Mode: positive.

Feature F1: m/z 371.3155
up to 10%: 55.056, 71.087, 312.322, 354.354 | 10 to 30%: 57.073, 101.060 [C5H9O2+], 111.046, 241.180 [C14H25O3+] | over 30%: 59.062, 129.055 [C6H9O3+], 147.064 [C6H11O4+], 259.190 [C14H27O4+], 371.318 [C22H43O4+ (precursor)]
Interpretation: C22H43O4+; most likely C22H42O4 as [M+H]+. No structure assigned. Likely class: Fatty Acyls. Retention 4.1 min.
Possible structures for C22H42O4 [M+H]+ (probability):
Di(2-ethylhexyl) adipate, CCCCC(CC)COC(=O)CCCCC(=O)OCC(CC)CCCC, p=0.30
Dioctyl adipate, CCCCCCCCOC(=O)CCCCC(=O)OCCCCCCCC, p=0.12
bis(6-methylheptyl) hexanedioate, CC(C)CCCCCOC(=O)CCCCC(=O)OCCCCCC(C)C, p=0.04
something else, p=0.54

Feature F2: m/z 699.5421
up to 10%: 275.164 [C17H23O3+], 293.175, 419.253, 579.522, 579.550, 601.502, 601.527 | 10 to 30%: 149.022 [C8H5O3+], 339.334 [C21H43N2O+] | over 30%: 184.072 [C5H15NO4P+], 419.316, 699.543 [C39H76N2O6P+ (precursor)]
Interpretation: Fragments are those of a sphingomyelin. Mass fits SM 34:3;O2, C39H75N2O6P, as [M+H]+. Only the total of carbons and double bonds is known. Retention 4.9 min.

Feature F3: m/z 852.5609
up to 10%: 184.072 [C5H15NO4P+] | 10 to 30%: 834.601, 835.533 [C43H80O13P+ (loss of NH3)] | over 30%: 575.504 [C37H67O4+]
Interpretation: C43H83NO13P+; most likely C43H79O13P as [M+NH4]+. No structure assigned. Likely class: Glycerophospholipids. Retention 5.3 min.

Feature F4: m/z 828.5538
up to 10%: 146.982, 184.074, 623.505, 732.558, 764.561, 770.571, 822.596, 825.911 | 10 to 30%: 645.487, 769.481 [C43H71NaO8P+ (loss of C3H9N)] | over 30%: 828.553 [C46H80NNaO8P+ (precursor)]
Interpretation: C46H80NNaO8P+; most likely C46H80NO8P as [M+Na]+. No structure assigned. Likely class: Glycerophospholipids. Retention 6.0 min.

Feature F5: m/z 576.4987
up to 10%: 209.152, 279.158 [C16H23O4+], 391.285 [C24H39O4+], 407.281, 461.357, 464.362, 464.388, 523.448 [C36H59O2+ (loss of 2 H2O + NH3)], 553.254, 553.350, 553.490 | 10 to 30%: 541.466, 553.423 | over 30%: 279.232 [C18H31O2+], 559.472 [C36H63O4+ (loss of NH3)], 576.498 [C36H66NO4+ (precursor)]
Interpretation: C36H66NO4+; most likely C36H62O4 as [M+NH4]+. No structure assigned. Retention 3.9 min.

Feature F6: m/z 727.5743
up to 10%: 470.371, 709.565 | 10 to 30%: 469.367 | over 30%: 184.073 [C5H15NO4P+], 727.575 [C41H80N2O6P+ (precursor)]
Interpretation: [M+H]+ of SM 36:3;O2, C41H79N2O6P (rule-based lipid annotation). Retention 5.4 min.

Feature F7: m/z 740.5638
up to 10%: 124.999, 599.501, 711.581 | over 30%: 184.073 [C5H15NO4P+], 729.593, 740.557 [C42H79NO7P+ (precursor)]
Interpretation: Level 3: PC O-34:4 | C42H78NO7P | [M+H]+. Retention 5.9 min.

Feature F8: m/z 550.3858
up to 10%: 104.107 [C5H14NO+], 119.086, 341.307, 443.258, 457.348, 464.315 [C23H47NO6P+ (loss of C5H10O)], 482.324 [C23H49NO7P+ (loss of C5H8)], 504.378, 532.375 [C28H55NO6P+ (loss of H2O)], 533.283 | 10 to 30%: 184.073 [C5H15NO4P+], 461.262, 501.378, 504.310 | over 30%: 550.388 [C28H57NO7P+ (precursor)]
Interpretation: Level 3: LPC 20:1 | C28H56NO7P | [M+H]+. Retention 2.5 min.

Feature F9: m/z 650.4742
up to 10%: 163.098, 175.134 [C12H17N+•], 202.070 [C8H12NO5+], 203.128 [C10H19O4+], 233.168, 250.169, 261.172, 291.221, 337.220, 359.192, 367.265, 372.322, 382.241, 382.254, 412.372, 511.411 [C27H60O6P+], 528.418 [C30H59NO4P+], 528.453 [C31H63NO3P+], 633.530 | 10 to 30%: 220.083, 324.323, 382.275, 395.264, 412.288, 511.349 | over 30%: 184.072 [C5H15NO4P+], 528.373, 650.474 [C34H69NO8P+ (precursor)]
Interpretation: PC 26:0, C34H68NO8P, [M+H]+; phosphatidylcholine by its class-specific fragments. Retention 4.4 min.

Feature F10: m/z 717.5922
over 30%: 184.073 [C5H15NO4P+], 705.592, 717.590 [C40H82N2O6P+ (precursor)]
Interpretation: [M+H]+ of SM 35:1;O2, C40H81N2O6P. Retention 6.0 min.

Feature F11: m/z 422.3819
up to 10%: 71.088, 89.060, 127.111 [C8H15O+], 133.084, 149.023, 195.120, 301.270, 321.213, 339.230, 387.323, 405.252 | over 30%: 151.096 [C6H15O4+], 319.285 [C18H39O4+], 405.354 [C23H49O5+ (loss of NH3)], 422.385 [C23H52NO5+ (precursor)]
Interpretation: C23H52NO5+; most likely C23H48O5 as [M+NH4]+. No structure assigned. Retention 2.8 min.

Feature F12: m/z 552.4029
up to 10%: 104.107 [C5H14NO+], 301.143, 323.228, 327.222, 327.290 [C20H39O3+], 329.241, 335.126, 345.231, 359.250, 369.337, 383.250, 401.260, 443.266, 443.316 [C21H48O7P+], 443.347, 534.392 [C28H57NO6P+ (loss of H2O)] | 10 to 30%: 184.074 [C5H15NO4P+], 341.237 | over 30%: 351.308, 552.405 [C28H59NO7P+ (precursor)]
Interpretation: LPC 20:0, C28H58NO7P, [M+H]+; lysophosphatidylcholine by its class-specific fragments. Retention 3.2 min.

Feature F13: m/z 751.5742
up to 10%: 184.073, 732.558, 749.179 | 10 to 30%: 568.507 | over 30%: 692.500 [C38H72NNaO6P+ (loss of C3H9N)], 751.573 [C41H81N2NaO6P+ (precursor)]
Interpretation: [M+Na]+ of SM 36:2;O2, C41H81N2O6P. Retention 6.0 min.

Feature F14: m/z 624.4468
up to 10%: 263.238 [C18H31O+], 281.248 [C18H33O2+], 561.491, 614.442, 614.536 | 10 to 30%: 299.258 [C18H35O3+], 317.270, 579.502, 597.513, 607.424 [C35H59O8+ (loss of NH3)] | over 30%: 165.091 [C10H13O2+], 431.391 [C29H51O2+], 624.450 [C35H62NO8+ (precursor)]
Interpretation: C35H62NO8+; most likely C35H58O8 as [M+NH4]+. No structure assigned. Likely class: Prenol lipids. Retention 3.1 min.
Possible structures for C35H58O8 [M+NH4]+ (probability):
Cc1c(C)c2c(c(C)c1OC1OC(C(=O)O)C(O)C(O)C1O)CCC(C)(CCCC(C)CCCC(C)CCCC(C)C)O2 (in silico), p=0.23
something else, p=0.77

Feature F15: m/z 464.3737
up to 10%: 59.063, 167.032 [C8H7O4+], 171.135, 371.352 [C23H47O3+ (loss of C5H3NO)], 390.328, 407.207, 407.333, 407.389 | 10 to 30%: 279.159 [C16H23O4+], 363.287 [C23H39O3+], 407.353 [C26H47O3+ (loss of C2H3NO)] | over 30%: 74.097, 149.023 [C8H5O3+], 391.286 [C24H39O4+ (loss of C4H11N)], 407.276, 464.372 [C28H50NO4+ (precursor)]
Interpretation: Ion formula C28H50NO4+; adduct and structure open. Retention 3.9 min.

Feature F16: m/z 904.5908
up to 10%: 341.305 [C21H41O3+], 832.588 | 10 to 30%: 887.565 [C47H84O13P+ (loss of NH3)], 904.592 [C47H87NO13P+ (precursor)] | over 30%: 627.534 [C41H71O4+]
Interpretation: C47H87NO13P+; most likely C47H83O13P as [M+NH4]+. No structure assigned. Likely class: Glycerophospholipids. Retention 5.9 min.

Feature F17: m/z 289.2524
up to 10%: 55.055, 109.105, 123.116 [C9H15+], 130.075, 137.130, 148.121, 215.138 | 10 to 30%: 121.101 [C9H13+], 135.117 [C10H15+], 149.132 [C11H17+], 289.254 [C20H33O+ (precursor)] | over 30%: 191.180 [C14H23+ (loss of C6H10O)]
Interpretation: Ion formula C20H33O+; adduct and structure open. Retention 2.1 min.

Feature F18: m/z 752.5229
up to 10%: 185.076 | over 30%: 184.073 [C5H15NO4P+], 676.550, 752.523 [C42H75NO8P+ (precursor)]
Interpretation: phosphatidylcholine; PC 34:5; C42H74NO8P; [M+H]+. Retention 5.1 min.

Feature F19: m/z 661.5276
up to 10%: 223.052, 271.206 [C19H27O+], 279.115, 397.061, 433.155, 565.248 | 10 to 30%: 453.125, 509.187, 621.311 | over 30%: 184.073 [C5H15NO4P+], 661.528 [C36H74N2O6P+ (precursor)]
Interpretation: Fragments are those of a sphingomyelin. Mass fits SM 31:1;O2, C36H73N2O6P, as [M+H]+. Retention 4.6 min.

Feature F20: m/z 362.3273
up to 10%: 57.073, 71.086 [C5H11+], 85.102, 95.085, 123.118, 231.157, 235.239, 266.175, 271.266, 274.982, 285.166, 345.191, 358.199 | 10 to 30%: 253.251 [C17H33O+], 341.091, 362.329 [C20H44NO4+ (precursor)] | over 30%: 327.289 [C20H39O3+ (loss of H2O + NH3)], 345.299 [C20H41O4+ (loss of NH3)], 358.366
Interpretation: Ion formula C20H44NO4+; adduct and structure open. This ion alone may not settle the call. Retention 3.3 min.

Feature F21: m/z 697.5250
up to 10%: 184.073, 675.545, 695.303 | 10 to 30%: 514.460 | over 30%: 638.452 [C34H66NNaO6P+ (loss of C3H9N)], 697.525 [C37H75N2NaO6P+ (precursor)]
Interpretation: [M+Na]+ of SM 32:1;O2, C37H75N2O6P. Retention 5.0 min.

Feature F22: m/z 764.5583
up to 10%: 623.505 [C41H67O4+] | over 30%: 184.073 [C5H15NO4P+], 758.572, 764.558 [C44H79NO7P+ (precursor)]
Interpretation: Level 3: PC O-36:6 | C44H78NO7P | [M+H]+. Retention 6.1 min.

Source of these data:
Method: QTOF positive mode
Run type: pooled QC
Title: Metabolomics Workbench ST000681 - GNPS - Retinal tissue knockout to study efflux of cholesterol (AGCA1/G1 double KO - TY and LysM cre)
Tags: Metabolomics Workbench, ST000681, MS analysis
